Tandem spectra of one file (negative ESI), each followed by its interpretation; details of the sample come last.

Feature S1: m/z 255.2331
m/z 255.2330(100) (C16H31O2- precursor); 154.9476(3); 61.9884(4); 59.0138(13) (C2H3O2-); 55.0501(2); 52.9350(2)
Annotation: Composition C16H31O2-; not identified further. (p = 1.00). Retention time: 369 s. Energy setting: 77.

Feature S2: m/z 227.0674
m/z 227.0679(100) (C9H11N2O5- precursor); 183.0779(58) (C8H11N2O3- (loss of CO2)); 165.0672(76) (C8H9N2O2- (loss of CH2O3)); 155.0827(59) (C7H11N2O2- (loss of C2O3)); 137.0721(29) (C7H9N2O- (loss of C2H2O4)); 127.0515(42) (C5H7N2O2-); 124.0405(43) (C6H6NO2-); 113.0358(38) (C4H5N2O2-); 112.0771(37) (C6H10NO-); 108.0458(37) (C6H6NO-); 99.0565(88) (C4H7N2O-); 96.0455(29) (C5H6NO-); 59.0139(38) (C2H3O2-); 58.0299(34) (C2H4NO-)
Annotation: Likely formula C9H12N2O5 ([M-H]-, ion C9H11N2O5-). Likely class: Carboxylic acids and derivatives. (p = 0.95). Retention time: 370 s. Energy setting: 77.

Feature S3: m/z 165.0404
m/z 165.0405(67) (C5H9O6- precursor); 147.0301(12) (C5H7O5- (loss of H2O)); 129.0195(12) (C5H5O4- (loss of 2 H2O)); 123.0314(20); 121.0296(18); 89.0244(5) (C3H5O3- (loss of C2H4O3)); 87.0088(4); 75.0088(100) (C2H3O3- (loss of C3H6O3)); 72.9931(11) (C2HO3- (loss of C3H8O3)); 71.0139(5) (C3H3O2- (loss of C2H6O4)); 61.9884(6); 59.0138(14) (C2H3O2-); 44.9982(6) (CHO2-); 41.0146(4)
Annotation: Composition C5H9O6-; not identified further. Likely class: Organooxygen compounds. (p = 1.00). Retention time: 370 s. Energy setting: 77.

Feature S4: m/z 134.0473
m/z 134.0473(100) (C5H4N5- precursor); 107.0364(10) (C4H3N4- (loss of HCN)); 92.0254(2) (C4H2N3- (loss of CH2N2)); 82.0287(1); 75.0088(3); 68.0255(1); 66.0097(1); 65.0146(3) (C3HN2- (loss of C2H3N3))
Annotation: Composition C5H4N5-; not identified further. (p = 1.00). Retention time: 371 s. Energy setting: 77.

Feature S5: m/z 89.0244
m/z 89.0244(100) (C3H5O3- precursor); 87.0088(1); 71.0139(1) (C3H3O2- (loss of H2O)); 59.0139(2) (C2H3O2- (loss of CH2O)); 43.0189(15) (C2H3O- (loss of CH2O2)); 41.0033(3) (C2HO- (loss of CH4O2))
Annotation: Composition C3H5O3-; not identified further. (p = 1.00). Retention time: 373 s. Energy setting: 77.

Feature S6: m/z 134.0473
m/z 134.0473(100) (C5H4N5- precursor); 107.0363(11) (C4H3N4- (loss of HCN)); 92.0255(3) (C4H2N3- (loss of CH2N2)); 75.0088(2); 68.0253(1); 65.0145(3) (C3HN2- (loss of C2H3N3))
Annotation: Composition C5H4N5-; not identified further. (p = 1.00). Retention time: 376 s. Energy setting: 77.

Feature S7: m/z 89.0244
m/z 89.0244(100) (C3H5O3- precursor); 87.0089(1); 71.0139(1) (C3H3O2- (loss of H2O)); 59.0138(2) (C2H3O2- (loss of CH2O)); 44.9982(1); 43.0189(16) (C2H3O- (loss of CH2O2)); 41.0033(3) (C2HO- (loss of CH4O2))
Annotation: Composition C3H5O3-; not identified further. (p = 1.00). Retention time: 377 s. Energy setting: 77.

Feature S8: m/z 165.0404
m/z 165.0405(64) (C5H9O6- precursor); 147.0299(13) (C5H7O5- (loss of H2O)); 129.0195(13) (C5H5O4- (loss of 2 H2O)); 123.0314(14); 121.0296(9); 111.0090(3); 89.0244(4); 87.0088(4); 75.0088(100) (C2H3O3- (loss of C3H6O3)); 72.9931(9) (C2HO3- (loss of C3H8O3)); 71.0139(4) (C3H3O2- (loss of C2H6O4)); 59.0139(13) (C2H3O2-); 57.0346(4); 44.9982(4) (CHO2-)
Annotation: Composition C5H9O6-; not identified further. Likely class: Organooxygen compounds. (p = 1.00). Retention time: 379 s. Energy setting: 77.

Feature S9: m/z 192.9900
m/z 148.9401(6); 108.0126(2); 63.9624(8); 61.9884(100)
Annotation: No annotation. Retention time: 380 s. Energy setting: 77.

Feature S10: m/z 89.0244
m/z 89.0244(100) (C3H5O3- precursor); 87.0087(1); 71.0139(2) (C3H3O2- (loss of H2O)); 59.0138(2) (C2H3O2- (loss of CH2O)); 43.0189(17) (C2H3O- (loss of CH2O2)); 41.0033(3) (C2HO- (loss of CH4O2))
Annotation: Composition C3H5O3-; not identified further. (p = 1.00). Retention time: 381 s. Energy setting: 77.

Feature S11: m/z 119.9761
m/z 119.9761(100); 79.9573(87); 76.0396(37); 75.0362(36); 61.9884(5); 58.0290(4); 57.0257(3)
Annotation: Composition C2H2NO3S-; not identified further. Likely class: Organic sulfonic acids and derivatives. (p = 1.00). Retention time: 381 s. Energy setting: 77.

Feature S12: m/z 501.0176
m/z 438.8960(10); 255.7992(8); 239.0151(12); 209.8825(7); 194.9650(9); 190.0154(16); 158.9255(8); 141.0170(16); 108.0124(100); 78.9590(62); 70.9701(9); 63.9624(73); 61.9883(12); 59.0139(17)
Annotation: Not annotated. Retention time: 381 s. Energy setting: 77.

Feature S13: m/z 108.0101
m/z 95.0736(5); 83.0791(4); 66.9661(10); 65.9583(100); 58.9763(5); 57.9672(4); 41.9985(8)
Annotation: Not annotated. Retention time: 382 s. Energy setting: 77.

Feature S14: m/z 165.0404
m/z 165.0405(59) (C5H9O6- precursor); 147.0301(11) (C5H7O5- (loss of H2O)); 129.0199(14) (C5H5O4- (loss of 2 H2O)); 123.0314(24); 121.8586(4); 121.0296(36); 91.0402(8) (C3H7O3- (loss of C2H2O3)); 89.0245(5) (C3H5O3- (loss of C2H4O3)); 87.0088(7) (C3H3O3- (loss of C2H6O3)); 75.0088(100) (C2H3O3- (loss of C3H6O3)); 72.9932(9) (C2HO3- (loss of C3H8O3)); 69.0096(7); 59.0139(19) (C2H3O2-); 44.9982(5) (CHO2-)
Annotation: Composition C5H9O6-; not identified further. Likely class: Organooxygen compounds. (p = 1.00). Retention time: 384 s. Energy setting: 77.

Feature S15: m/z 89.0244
m/z 89.0244(100) (C3H5O3- precursor); 87.0089(1); 71.0140(1) (C3H3O2- (loss of H2O)); 59.0138(2) (C2H3O2- (loss of CH2O)); 43.0189(15) (C2H3O- (loss of CH2O2)); 41.0033(3) (C2HO- (loss of CH4O2))
Annotation: Composition C3H5O3-; not identified further. (p = 1.00). Retention time: 385 s. Energy setting: 77.

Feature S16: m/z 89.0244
m/z 89.0244(100) (C3H5O3- precursor); 87.0088(1); 71.0140(2) (C3H3O2- (loss of H2O)); 59.0139(2) (C2H3O2- (loss of CH2O)); 44.9982(1) (CHO2- (loss of C2H4O)); 43.0189(18) (C2H3O- (loss of CH2O2)); 41.0033(4) (C2HO- (loss of CH4O2))
Annotation: Composition C3H5O3-; not identified further. (p = 1.00). Retention time: 390 s. Energy setting: 77.

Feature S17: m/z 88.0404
m/z 88.0404(100) (C3H6NO2- precursor); 65.0100(1); 43.0189(4) (C2H3O- (loss of CH3NO)); 41.9987(1) (CNO- (loss of C2H6O)); 41.0033(1) (C2HO- (loss of CH5NO))
Annotation: Composition C3H6NO2-; not identified further. (p = 1.00). Retention time: 392 s. Energy setting: 77.

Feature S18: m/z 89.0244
m/z 89.0244(100) (C3H5O3- precursor); 87.0088(1); 71.0138(1) (C3H3O2- (loss of H2O)); 59.0139(2) (C2H3O2- (loss of CH2O)); 43.0189(19) (C2H3O- (loss of CH2O2)); 41.0033(4) (C2HO- (loss of CH4O2))
Annotation: Composition C3H5O3-; not identified further. (p = 1.00). Retention time: 395 s. Energy setting: 77.

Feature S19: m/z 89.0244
m/z 89.0244(100) (C3H5O3- precursor); 87.0088(1); 71.0138(1) (C3H3O2- (loss of H2O)); 59.0139(2) (C2H3O2- (loss of CH2O)); 43.0189(17) (C2H3O- (loss of CH2O2)); 41.0033(4) (C2HO- (loss of CH4O2))
Annotation: Composition C3H5O3-; not identified further. (p = 1.00). Retention time: 400 s. Energy setting: 77.

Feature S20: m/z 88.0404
m/z 88.0404(100) (C3H6NO2- precursor); 71.0140(1) (C3H3O2- (loss of NH3)); 59.0139(6) (C2H3O2- (loss of CH3N)); 43.0189(3) (C2H3O- (loss of CH3NO))
Annotation: Likely formula C3H7NO2 ([M-H]-, ion C3H6NO2-). (p = 0.99). Retention time: 401 s. Energy setting: 77.
Structure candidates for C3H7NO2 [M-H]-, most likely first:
- Alanine, CC(N)C(=O)O 0.36
- beta-Alanine, NCCC(=O)O 0.09
- Lactamide, CC(O)C(N)=O 0.07
- Sarcosine, CNCC(=O)O 0.03
- not listed 0.45

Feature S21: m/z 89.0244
m/z 89.0244(100) (C3H5O3- precursor); 87.0088(1); 71.0138(1) (C3H3O2- (loss of H2O)); 59.0139(2) (C2H3O2- (loss of CH2O)); 43.0189(15) (C2H3O- (loss of CH2O2)); 41.0033(3) (C2HO- (loss of CH4O2))
Annotation: Composition C3H5O3-; not identified further. (p = 1.00). Retention time: 405 s. Energy setting: 77.

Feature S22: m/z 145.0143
m/z 145.0144(15) (C5H5O5- precursor); 127.0514(5); 102.0279(2); 101.0244(100) (C4H5O3- (loss of CO2)); 99.0089(3); 73.0295(13) (C3H5O2- (loss of C2O3)); 57.0346(22) (C3H5O- (loss of C2O4)); 55.0191(3); 41.9986(3)
Annotation: Composition C5H5O5-; not identified further. (p = 1.00). Retention time: 405 s. Energy setting: 77.

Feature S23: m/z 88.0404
m/z 88.0404(100) (C3H6NO2- precursor); 71.0138(1) (C3H3O2- (loss of NH3)); 63.0248(1); 59.0137(2) (C2H3O2- (loss of CH3N)); 53.0077(1); 43.0189(6) (C2H3O- (loss of CH3NO)); 41.0033(1) (C2HO- (loss of CH5NO))
Annotation: Composition C3H6NO2-; not identified further. (p = 1.00). Retention time: 406 s. Energy setting: 77.

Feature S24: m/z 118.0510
m/z 118.0510(62) (C4H8NO3- precursor); 74.0248(70) (C2H4NO2- (loss of C2H4O)); 72.0091(100) (C2H2NO2- (loss of C2H6O)); 41.9986(2)
Annotation: Composition C4H8NO3-; not identified further. Likely class: Carboxylic acids and derivatives. (p = 1.00). Retention time: 407 s. Energy setting: 77.

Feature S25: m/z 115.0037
m/z 115.0038(26) (C4H3O4- precursor); 71.0139(100) (C3H3O2- (loss of CO2))
Annotation: Composition C4H3O4-; not identified further. (p = 1.00). Retention time: 408 s. Energy setting: 77.

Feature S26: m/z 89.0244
m/z 89.0244(100) (C3H5O3- precursor); 87.0088(1); 71.0139(1) (C3H3O2- (loss of H2O)); 59.0139(2) (C2H3O2- (loss of CH2O)); 43.0189(14) (C2H3O- (loss of CH2O2)); 41.0033(3) (C2HO- (loss of CH4O2))
Annotation: Composition C3H5O3-; not identified further. (p = 1.00). Retention time: 409 s. Energy setting: 77.

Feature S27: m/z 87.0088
m/z 87.0088(100) (C3H3O3- precursor); 59.0139(4) (C2H3O2- (loss of CO)); 53.9002(3); 43.0190(6) (C2H3O- (loss of CO2)); 41.0033(5) (C2HO- (loss of CH2O2))
Annotation: Composition C3H3O3-; not identified further. (p = 1.00). Retention time: 410 s. Energy setting: 77.

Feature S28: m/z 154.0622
m/z 154.0623(100) (C6H8N3O2- precursor); 144.9652(3); 137.0358(28) (C6H5N2O2- (loss of NH3)); 136.0517(3) (C6H6N3O- (loss of H2O)); 127.0263(5); 110.0725(10) (C5H8N3- (loss of CO2)); 108.0568(6) (C5H6N3- (loss of CH2O2)); 93.0458(37) (C5H5N2- (loss of CH3NO2)); 81.0458(5) (C4H5N2- (*Cc1cnc[nH]1)); 80.0382(4) (C4H4N2-•); 72.0091(8) (C2H2NO2- (loss of C4H6N2)); 67.0301(3) (C3H3N2- (loss of C3H5NO2)); 66.0351(3) (C4H4N- (loss of C2H4N2O2)); 59.0138(9)
Annotation: histidine, C6H9N3O2, [M-H]-, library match (level 2). SMILES NC(Cc1cnc[nH]1)C(=O)O. Compound class: Carboxylic acids and derivatives. Retention time: 410 s. Energy setting: 77.

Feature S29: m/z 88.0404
m/z 88.0404(100) (C3H6NO2- precursor); 81.0348(1); 63.0220(1); 59.0139(3) (C2H3O2- (loss of CH3N)); 50.9302(1); 45.0018(1); 43.0189(6) (C2H3O- (loss of CH3NO))
Annotation: Likely formula C3H7NO2 ([M-H]-, ion C3H6NO2-). (p = 0.95). Retention time: 411 s. Energy setting: 77.
Structure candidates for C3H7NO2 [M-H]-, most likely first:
- Alanine, CC(N)C(=O)O 0.08
- beta-Alanine, NCCC(=O)O 0.07
- Sarcosine, CNCC(=O)O 0.05
- not listed 0.80

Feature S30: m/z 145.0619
m/z 145.0619(100) (C5H9N2O3- precursor); 128.0354(30) (C5H6NO3- (loss of NH3)); 127.0514(69) (C5H7N2O2- (loss of H2O)); 125.0357(12); 109.0408(13) (C5H5N2O- (loss of 2 H2O)); 107.0251(6); 101.0720(13) (C4H9N2O- (loss of CO2)); 101.0608(11); 84.0455(17) (C4H6NO- (loss of CH3NO2)); 83.0502(12); 74.0247(10) (C2H4NO2- (loss of C3H5NO)); 72.0091(7) (C2H2NO2- (loss of C3H7NO)); 58.0298(9) (C2H4NO- (loss of C3H5NO2)); 41.9985(42) (CNO-)
Annotation: Composition C5H9N2O3-; not identified further. Likely class: Carboxylic acids and derivatives. (p = 1.00). Retention time: 412 s. Energy setting: 77.

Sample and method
Organism: Mus musculus
Instrument: Thermo orbitrap exploris 240
Study design: Differentiated mouse brown adipocytes, control (empty vector) and MBC knockout, were traced with 13C-labelled branched-chain amino acids (Leu, Ile, Val) to follow carbon flux. Cells were collected at 2, 6 and 24 h after switching to the tracer medium, with unlabeled control cells.
Genotype: control (empty vector)
Material: differentiated brown adipocytes
Treatment: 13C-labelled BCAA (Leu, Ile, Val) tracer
Time: 6 h
This injection: Cell
Project: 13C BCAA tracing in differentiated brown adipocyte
